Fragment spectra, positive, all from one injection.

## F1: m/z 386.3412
strong (>30%): 105.0696 [C8H9+]
medium (5-30%): 58.0267 91.0512 95.0839 97.0635 [C6H9O+] 103.0510 107.0822 109.1013 [C8H13+] 111.0409 122.0974 [C8H12N+] 123.0943 139.1105 [C9H15O+] 140.1205 148.0728 197.0904 202.8981 217.1563 227.8629 250.0113 283.1525 308.2961 [C20H38NO+ (C6H6 lost)] 325.3310 325.7542 331.2797 341.1921 345.3092 366.3695 384.3174 386.3409 [precursor]
weak (<5%): 158.1016 184.8862 207.0218 221.1821 325.2844 339.2155 360.1222
Annotation: Composition C26H44NO+; not identified further. Observed at 571 s.

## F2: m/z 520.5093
strong (>30%): 264.2676 [C18H34N+]
medium (5-30%): 82.0644 [C5H8N+] 90.9737 96.0773 113.1035 132.9924 151.0710 158.9756 161.0930 183.1772 197.1134 216.9198 217.0779 226.9464 233.1542 251.7975 252.2773 253.2737 265.2680 270.9515 281.8837 282.2827 298.3475 [C20H44N+] 315.1938 355.2922 374.9856 399.2870 416.2862 428.4973 480.4130 483.2536 505.5109 517.2885 517.3344 518.3400 518.3575
Annotation: Level 3: Cer 18:1;O2/16:0 | C34H67NO3 | [M+H-H2O]+. Observed at 750 s.

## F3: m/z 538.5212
strong (>30%): 264.2681 [C18H34N+] 282.2797 [C18H36NO+]
medium (5-30%): 83.0288 85.0993 90.0546 [C3H8NO2+] 107.0956 138.1396 252.2704 [C17H34N+] 253.2789 256.2613 263.1457 265.2714 266.2774 283.2860 293.1523 302.3091 311.2976 312.3040 371.1768
weak (<5%): 90.9775 139.1086 178.9749 200.0912 200.2009 [C12H26NO+] 216.9297 263.0328 266.3218 280.2674 282.0206 284.2925 [C18H38NO+] 308.3041 320.9262 335.1649 336.3487 520.5037 535.3860
Annotation: Fragments are those of a ceramide. Mass fits Cer 18:1;O2/16:0, C34H67NO3, as [M+H]+. Observed at 750 s.

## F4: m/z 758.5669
strong (>30%): 184.0723 [C5H15NO4P+]
medium (5-30%): 57.9692 83.0884 146.9818 173.1298 176.0374 185.0750 186.0803 199.1835 203.0796 226.0871 [C14H12NO2+] 230.0920 243.2870 260.1610 265.2549 [C18H33O+] 284.1537 297.1428 330.2438 [C21H32NO2+] 342.0297 345.2343 347.2404 357.2123 359.1988 365.1722 371.1699 377.2940 399.1748 401.2307 403.9030 456.9935 458.3331 459.1843 460.3397 525.2241 662.6365 723.3897
Annotation: Likely formula C42H80NO8P ([M+H]+, ion C42H81NO8P+). Class: Glycerophospholipids. Observed at 459 s.

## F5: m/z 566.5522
strong (>30%): 264.2690 [C18H34N+] 282.2780 [C18H36NO+]
medium (5-30%): 107.0843 [C8H11+] 115.0736 132.9805 135.1225 158.9802 165.9220 170.0727 211.2216 248.1385 252.2656 253.2652 253.2765 265.2695 266.2706 267.1339 271.1176 281.3013 282.2168 283.2795 284.2926 [C18H38NO+] 287.0157 299.3062 300.3120 309.0786 309.3309 310.3085 [C20H40NO+] 311.3103 312.3232 313.3322 327.2594 327.3359 396.9695 429.3295 548.5415 [C36H70NO2+ (H2O lost)]
Annotation: Lipid: Cer 18:1;O2/18:0 (C36H71NO3, [M+H]+). Double-bond positions are not determined. Observed at 663 s.

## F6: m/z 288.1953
strong (>30%): 175.0624 186.0548 288.1949 [precursor]
medium (5-30%): 133.0527 146.0602 [C9H8NO+] 147.0677 176.0674 187.0596 188.0707 [C11H10NO2+] 189.0763 202.0863 [C12H12NO2+ (C6H14 lost)] 286.1759
weak (<5%): 81.9759 91.0530 93.0549 105.0309 110.1064 121.9018 128.0526 130.0644 148.0721 158.0598 162.0561 [C9H8NO2+] 172.0721 172.2049 174.0536 [C10H8NO2+] 174.0803 175.0363 177.0692 178.8599 200.0715 200.1040 201.0791 204.1799 246.1788 279.3386
Annotation: Composition C18H26NO2+; not identified further. Class: Quinolines and derivatives. Observed at 562 s.

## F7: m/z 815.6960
strong (>30%): 184.0737 [C5H15NO4P+]
medium (5-30%): 97.9822 139.8171 167.0145 185.0742 186.0794 203.0029 207.9982 294.9467 298.1645 343.1737 358.0880 440.5328 449.2455 451.0928 464.1815 468.2161 488.6594 491.8681 541.0128 552.4981 561.3220 563.2687 566.9120 578.5146 591.1044 601.5068 [C34H70N2O4P+] 625.1160 639.1548 657.3340 670.8423 675.6365 690.0744 702.9379 710.1556 753.8923
Annotation: SM 42:1;O2, C47H95N2O6P, [M+H]+; sphingomyelin by its class-specific fragments. Observed at 422 s.

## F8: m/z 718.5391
strong (>30%): 184.0728 [C5H15NO4P+] 575.5077 [C37H67O4+] 577.5209 [C37H69O4+] 578.5222
medium (5-30%): 85.0991 93.0673 95.1015 98.9845 [H4O4P+] 109.0994 123.1188 124.9985 [C2H6O4P+] 126.0564 136.1212 137.1319 [C10H17+] 184.0981 [C9H14NO3+] 185.0765 186.0750 240.2427 262.2109 265.2551 266.2587 295.3570 301.1725 321.2676 339.2835 350.2327 [C20H32NO4+] 439.1161 475.1416 549.4954 573.1968 576.5089 [C33H71NO4P+] 576.5730 [C38H74NO2+] 578.3148 579.5244 621.4149 622.0146
Annotation: Composition C39H77NO8P+; not identified further. Class: Glycerophospholipids. Observed at 516 s.

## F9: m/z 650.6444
strong (>30%): 264.2704 [C18H34N+]
medium (5-30%): 114.0908 [C6H12NO+] 115.0824 116.9903 121.1002 [C9H13+] 126.8277 134.0236 135.0335 155.0649 178.9562 211.2059 [C14H27O+] 226.2221 228.9210 252.2694 [C17H34N+] 253.2776 265.2704 280.1574 282.2787 [C18H36NO+] 292.3043 368.3878 [C24H50NO+] 369.3979 382.3310 [C23H44NO3+] 393.3508 395.3404 480.2559 601.3915 617.6032 622.0402 630.6240 633.6655 635.6625 647.3746 647.4321 648.4180 648.4597 648.6234
Annotation: ceramide; Cer 18:1;O2/24:0; C42H83NO3; [M+H]+. Observed at 768 s.

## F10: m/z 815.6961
strong (>30%): 184.0722 [C5H15NO4P+]
medium (5-30%): 124.9983 [C4HN2O3+] 153.0166 184.1193 185.0773 196.1454 204.0919 208.0010 [C5H7NO6P+] 237.1068 256.9675 337.3471 [C23H45O+] 359.1381 359.2662 397.2742 405.2140 495.1888 511.3089 529.2866 530.2428 577.2339 620.6260 675.6501 [C40H88N2O3P+] 685.3513 691.1818 709.0911 711.4062 735.1741 738.9681 761.8984 783.2863 799.4583 811.6335
weak (<5%): 331.0061 491.2068 663.4435 750.3649
Annotation: Fragments are those of a sphingomyelin. Mass fits SM 42:1;O2, C47H95N2O6P, as [M+H]+. Observed at 432 s.

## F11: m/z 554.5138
strong (>30%): 252.2676 [C17H34N+] 264.2701 [C18H34N+]
medium (5-30%): 93.0654 122.1041 150.1341 265.2718 265.3059 270.1860 282.2780 [C18H36NO+] 283.2725 283.2971 469.4524 518.4810 519.4919 552.5489
weak (<5%): 57.0542 111.1144 177.1112 179.1769 218.0599 246.2293 253.2772 272.2527 279.2098 295.1693 381.2160 390.9768 411.2757 425.3260 458.3124 460.4768 506.5029 535.6040 536.4969 551.3738 552.4433
Annotation: Likely formula C34H67NO4 ([M+H]+, ion C34H68NO4+). Observed at 710 s.

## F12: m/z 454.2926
strong (>30%): 313.2747 [C19H37O3+]
medium (5-30%): 85.0184 95.0084 95.0861 [C7H11+] 98.9805 112.0214 115.0822 117.0890 121.1241 122.1062 125.0229 [C6H5O3+] 136.9317 138.1347 141.0020 152.1525 165.0322 174.8789 219.8392 239.2410 243.2871 244.9519 257.2442 280.2638 [C18H34NO+] 281.1427 282.2789 [C18H36NO+] 311.2634 313.1037 314.1986 314.2760 315.2883 [C19H39O3+] 343.8889 362.2419 371.1683 411.2673 419.1729 421.1869
Annotation: Lipid: LPE 16:0 (C21H44NO7P, [M+H]+). Branching and the place of the chain on the backbone are not determined. Observed at 394 s.

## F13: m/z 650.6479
strong (>30%): 264.2692 [C18H34N+]
medium (5-30%): 87.0431 [C4H7O2+] 95.0920 101.0942 124.0870 133.1093 232.0931 237.2301 249.2584 [C18H33+] 252.2680 [C17H34N+] 253.2727 264.3138 264.3221 265.2708 269.2495 [C17H33O2+] 282.2797 [C18H36NO+] 283.2839 284.2871 307.1882 313.1889 336.3524 368.3925 370.3806 529.5173 589.4403 603.3972 611.2401 614.6014 616.6384 621.4061 632.6306 [C42H82NO2+ (H2O lost)] 646.9249 647.4286 647.6163 648.3745 648.4407
Annotation: Lipid: Cer 18:1;O2/24:0 (C42H83NO3, [M+H]+). Observed at 766 s.

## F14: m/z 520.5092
strong (>30%): 264.2681 [C18H34N+]
medium (5-30%): 85.0625 124.1200 164.0048 166.0964 167.1433 [C11H19O+] 205.1530 208.9602 221.0880 240.2644 252.2704 [C17H34N+] 260.1594 264.1911 265.2712 266.2746 282.2796 [C18H36NO+] 283.2816 314.2835 318.9986 326.1712 356.6833 381.3365 385.1695 395.3006 400.2126 425.1784 447.0960 449.2843 461.1766 461.3047 479.4369 518.1472 518.2874 518.3191
weak (<5%): 277.2634 517.3445
Annotation: Lipid: Cer 18:1;O2/16:0 (C34H67NO3, [M+H-H2O]+). Observed at 751 s.

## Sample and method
Species named by the depositors: Homo sapiens
Instrument: maXis
Study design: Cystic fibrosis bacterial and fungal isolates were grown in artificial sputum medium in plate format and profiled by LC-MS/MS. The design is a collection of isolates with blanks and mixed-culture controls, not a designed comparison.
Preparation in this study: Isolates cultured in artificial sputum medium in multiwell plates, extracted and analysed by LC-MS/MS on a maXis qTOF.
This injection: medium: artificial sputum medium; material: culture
Data set: CF Strains ASM Media
Accession: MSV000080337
